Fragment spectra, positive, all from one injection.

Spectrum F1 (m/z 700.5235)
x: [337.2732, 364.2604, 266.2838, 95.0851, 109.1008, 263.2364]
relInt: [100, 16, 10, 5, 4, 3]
label: ["C21H37O3+", "C18H39NO4P+", "C18H36N+", "C7H11+", "C8H13+", "C18H31O+"]
Result: PE O-34:3, C39H74NO7P, [M+H]+ (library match). Compound class: ether phosphatidylethanolamine. Eluted at 1223 s.

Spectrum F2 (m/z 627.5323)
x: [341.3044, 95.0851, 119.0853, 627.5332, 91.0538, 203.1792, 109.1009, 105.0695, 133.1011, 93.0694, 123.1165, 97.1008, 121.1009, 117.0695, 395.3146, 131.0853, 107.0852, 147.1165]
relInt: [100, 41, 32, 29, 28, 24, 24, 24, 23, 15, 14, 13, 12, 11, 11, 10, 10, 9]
label: ["C21H41O3+", "C7H11+", "C9H11+", "precursor", "C7H7+", "C15H23+", "C8H13+", "C8H9+", "C10H13+", "C7H9+", "C9H15+", "C7H13+", "C9H13+", "C9H9+", "C24H43O4+", "C10H11+", "C8H11+", "C11H15+"]
Result: Ion formula C41H71O4+; adduct and structure open. Likely class: Glycerolipids. (p = 0.96). Eluted at 1257 s.

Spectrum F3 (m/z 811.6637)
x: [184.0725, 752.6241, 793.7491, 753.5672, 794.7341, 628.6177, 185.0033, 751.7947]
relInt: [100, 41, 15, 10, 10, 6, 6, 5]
label: ["C5H15NO4P+", null, null, null, null, null, null, null]
Result: SM 42:3;O2, C47H91N2O6P, [M+H]+; sphingomyelin by its class-specific fragments. Eluted at 1321 s.

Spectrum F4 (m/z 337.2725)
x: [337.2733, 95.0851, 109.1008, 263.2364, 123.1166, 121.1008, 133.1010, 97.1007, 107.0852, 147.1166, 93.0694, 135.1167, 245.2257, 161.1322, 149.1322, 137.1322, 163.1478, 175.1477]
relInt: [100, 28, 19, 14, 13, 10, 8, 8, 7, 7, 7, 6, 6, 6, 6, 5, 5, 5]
label: ["precursor", "C7H11+", "C8H13+", "C18H31O+ loss of C3H6O2", "C9H15+", "C9H13+", "C10H13+", "C7H13+", "C8H11+", "C11H15+", "C7H9+", "C10H15+", "C18H29+ loss of C3H8O3", "C12H17+", "C11H17+", "C10H17+", "C12H19+", "C13H19+"]
Result: Ion formula C21H37O3+; adduct and structure open. (p = 1.00). Eluted at 1347 s.

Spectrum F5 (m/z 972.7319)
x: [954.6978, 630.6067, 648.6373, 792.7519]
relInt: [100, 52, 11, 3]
label: ["C54H98O13+•", null, null, null]
Result: Ion formula C54H102NO13+; adduct and structure open. Likely class: Sphingolipids. (p = 1.00). Eluted at 1375 s.

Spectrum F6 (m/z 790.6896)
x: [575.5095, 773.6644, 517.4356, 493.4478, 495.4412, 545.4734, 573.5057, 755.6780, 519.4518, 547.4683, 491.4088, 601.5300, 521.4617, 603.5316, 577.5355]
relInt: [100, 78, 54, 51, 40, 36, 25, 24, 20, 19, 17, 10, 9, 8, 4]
label: [null, "C49H89O6+ loss of NH3", null, null, "C31H59O4+", null, "C34H69O6+", "C49H89NO4+•", null, null, "C31H55O4+", null, null, "C39H71O4+", null]
Result: Ion formula C49H92NO6+; adduct and structure open. Likely class: Glycerolipids. (p = 0.94). Eluted at 1569 s.

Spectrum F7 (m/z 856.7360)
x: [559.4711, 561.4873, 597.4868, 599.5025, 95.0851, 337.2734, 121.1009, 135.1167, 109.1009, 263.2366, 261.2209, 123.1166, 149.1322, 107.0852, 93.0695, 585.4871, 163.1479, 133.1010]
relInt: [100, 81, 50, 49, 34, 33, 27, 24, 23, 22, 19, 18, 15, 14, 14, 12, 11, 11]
label: ["C36H63O4+", "C36H65O4+", "C39H65O4+", "C39H67O4+", "C7H11+", "C21H37O3+", "C9H13+", "C10H15+", "C8H13+", "C18H31O+", "C18H29O+", "C9H15+", "C11H17+", "C8H11+", "C7H9+", "C38H65O4+", "C12H19+", "C10H13+"]
Result: triacylglycerol; TG 51:5; C54H94O6; [M+NH4]+. Eluted at 1593 s.

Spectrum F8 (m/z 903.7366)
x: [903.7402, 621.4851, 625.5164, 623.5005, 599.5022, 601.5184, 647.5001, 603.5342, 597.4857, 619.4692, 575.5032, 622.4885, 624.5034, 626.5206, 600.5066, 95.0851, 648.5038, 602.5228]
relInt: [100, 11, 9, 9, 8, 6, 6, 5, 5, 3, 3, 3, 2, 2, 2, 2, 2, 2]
label: ["precursor", null, null, null, "C39H67O4+", "C39H69O4+", "C41H68NaO4+", "C39H71O4+", null, "C39H64NaO4+", "C37H67O4+", null, null, null, null, "C7H11+", null, null]
Result: Likely formula C57H100O6 ([M+Na]+, ion C57H100NaO6+). Likely class: Glycerolipids. (p = 0.94). Eluted at 1644 s.

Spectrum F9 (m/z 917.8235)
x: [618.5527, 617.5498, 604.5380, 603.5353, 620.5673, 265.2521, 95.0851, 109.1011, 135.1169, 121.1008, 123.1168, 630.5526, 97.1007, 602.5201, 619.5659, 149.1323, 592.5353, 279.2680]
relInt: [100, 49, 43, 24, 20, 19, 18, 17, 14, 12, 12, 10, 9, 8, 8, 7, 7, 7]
label: [null, "C40H73O4+", null, "C39H71O4+", null, "C18H33O+", "C7H11+", "C8H13+", "C10H15+", "C9H13+", "C9H15+", null, "C7H13+", null, null, "C11H17+", null, "C19H35O+"]
Result: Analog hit: TG 53:3 | [M+NH4]+ | delta +29.0265 | +CH3N. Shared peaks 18, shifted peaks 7. Ion C57H109N2O6+, neutral C57H105NO6. The formula is firmer than the structure. Eluted at 1691 s.

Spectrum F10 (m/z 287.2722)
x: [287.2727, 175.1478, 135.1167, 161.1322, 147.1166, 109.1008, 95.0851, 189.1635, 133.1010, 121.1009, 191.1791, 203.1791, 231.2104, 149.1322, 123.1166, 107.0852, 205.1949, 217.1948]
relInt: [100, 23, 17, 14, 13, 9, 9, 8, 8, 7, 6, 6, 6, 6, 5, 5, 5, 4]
label: ["precursor", "C13H19+", "C10H15+", "C12H17+", "C11H15+", "C8H13+", "C7H11+", "C14H21+ loss of C7H14", "C10H13+", "C9H13+", "C14H23+ loss of C7H12", "C15H23+ loss of C6H12", "C17H27+ loss of C4H8", "C11H17+", "C9H15+", "C8H11+", "C15H25+ loss of C6H10", "C16H25+ loss of C5H10"]
Result: Ion formula C21H35+; adduct and structure open. (p = 0.99). Eluted at 1702 s.

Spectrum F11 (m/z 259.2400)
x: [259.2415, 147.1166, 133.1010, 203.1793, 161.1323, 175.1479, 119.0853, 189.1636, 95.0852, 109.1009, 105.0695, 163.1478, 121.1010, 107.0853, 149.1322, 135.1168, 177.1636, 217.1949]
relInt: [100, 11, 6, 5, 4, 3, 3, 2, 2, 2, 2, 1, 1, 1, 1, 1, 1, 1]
label: ["precursor", "C11H15+", "C10H13+", "C15H23+ loss of C4H8", "C12H17+ loss of C7H14", "C13H19+ loss of C6H12", "C9H11+", "C14H21+ loss of C5H10", "C7H11+", "C8H13+", "C8H9+", "C12H19+ loss of C7H12", "C9H13+", "C8H11+", "C11H17+", "C10H15+", "C13H21+ loss of C6H10", "C16H25+ loss of C3H6"]
Result: Ion formula C19H31+; adduct and structure open. (p = 0.95). Eluted at 1704 s.

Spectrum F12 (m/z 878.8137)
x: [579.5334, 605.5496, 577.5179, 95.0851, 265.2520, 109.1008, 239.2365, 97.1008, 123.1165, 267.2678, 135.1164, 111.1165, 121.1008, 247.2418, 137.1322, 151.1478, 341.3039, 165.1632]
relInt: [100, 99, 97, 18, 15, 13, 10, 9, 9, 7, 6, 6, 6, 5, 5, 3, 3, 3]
label: ["C37H71O4+", "C39H73O4+", "C37H69O4+", "C7H11+", "C18H33O+", "C8H13+", "C16H31O+", "C7H13+", "C9H15+", "C18H35O+", "C10H15+", "C8H15+", "C9H13+", "C18H31+", "C10H17+", null, null, null]
Result: [M+NH4]+ of TG 52:1, C55H104O6 (rule-based lipid annotation). Eluted at 1717 s.

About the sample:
Source: Homo sapiens
MS platform: LTQ Velos ETD
Preparation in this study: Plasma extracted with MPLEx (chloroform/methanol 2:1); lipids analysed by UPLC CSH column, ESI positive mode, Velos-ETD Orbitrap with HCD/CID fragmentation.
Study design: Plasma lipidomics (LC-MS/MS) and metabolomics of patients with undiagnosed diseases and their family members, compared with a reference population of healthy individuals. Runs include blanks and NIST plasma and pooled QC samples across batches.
Material: blood plasma
Clinical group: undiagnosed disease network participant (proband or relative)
Method: LC-MS/MS lipidomics, positive mode
Title: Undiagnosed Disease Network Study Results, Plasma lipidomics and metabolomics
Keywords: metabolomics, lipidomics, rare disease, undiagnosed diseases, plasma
